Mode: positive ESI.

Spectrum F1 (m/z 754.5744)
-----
(95.0860,10000) [C7H11+]
(81.0704,9683) [C6H9+]
(93.0703,9609) [C7H9+]
(104.1073,8735) [C5H14NO+]
(121.1014,8594)
(294.3155,8193) [C20H40N+]
(107.0858,7397) [C8H11+]
(135.1169,6191) [C10H15+]
(109.1014,6050) [C8H13+]
(392.2919,5693) [C24H40O4+•]
(363.2895,5684) [C23H39O3+]
(67.0549,5376) [C5H7+]
(129.0548,4670) [C6H9O3+]
(83.0861,4094) [C6H11+]
(236.1488,4006)
(97.1015,3809) [C7H13+]
(97.0652,3770) [C6H9O+]
(79.0547,3767) [C6H7+]
-----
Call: Composition C43H81NO7P+; not identified further. Class: Glycerophospholipids. Confidence 1.00. RT = 525 s

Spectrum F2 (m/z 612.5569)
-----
(282.2766,10000)
(283.2825,9863)
(311.3144,9238)
(310.3061,8013)
(95.0859,4280) [C7H11+]
(91.0581,3928)
(313.2737,3850) [C19H37O3+]
(300.3097,3213)
(328.3405,2903)
(281.2951,2664)
(57.0707,2603) [C4H9+]
(81.0705,2573) [C6H9+]
(299.3052,2568)
(71.0862,2433) [C5H11+]
(309.3253,2421)
(339.2888,2368)
(83.0860,2338) [C6H11+]
(109.1013,2272) [C8H13+]
-----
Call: Level 3: DG 16:0_18:1 | C37H70O5 | [M+NH4]+. RT = 527 s

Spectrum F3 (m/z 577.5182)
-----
(95.0860,10000) [C7H11+]
(81.0705,6929) [C6H9+]
(83.0861,6177) [C6H11+]
(71.0862,5991) [C5H11+]
(109.1014,5884) [C8H13+]
(97.1016,5015) [C7H13+]
(57.0707,4995) [C4H9+]
(85.1017,4641) [C6H13+]
(69.0706,4482) [C5H9+]
(121.1013,3320)
(67.0549,3220) [C5H7+]
(135.1169,2771) [C10H15+]
(123.1170,2739)
(111.1171,2029) [C8H15+]
(55.0550,1262) [C4H7+]
(107.0858,1237) [C8H11+]
(93.0703,1221) [C7H9+]
(149.1327,1120) [C11H17+]
-----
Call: Composition C37H69O4+; not identified further. Class: Glycerolipids. Confidence 1.00. RT = 528 s

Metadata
Source: Mus musculus
Acquired on: Q Exactive Plus
Study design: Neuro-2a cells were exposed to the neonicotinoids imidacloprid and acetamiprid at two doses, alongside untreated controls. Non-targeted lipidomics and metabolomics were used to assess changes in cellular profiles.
Sample metadata: dose: 0; strain: Neuro-2a; treatment: untreated control; material: cells
Data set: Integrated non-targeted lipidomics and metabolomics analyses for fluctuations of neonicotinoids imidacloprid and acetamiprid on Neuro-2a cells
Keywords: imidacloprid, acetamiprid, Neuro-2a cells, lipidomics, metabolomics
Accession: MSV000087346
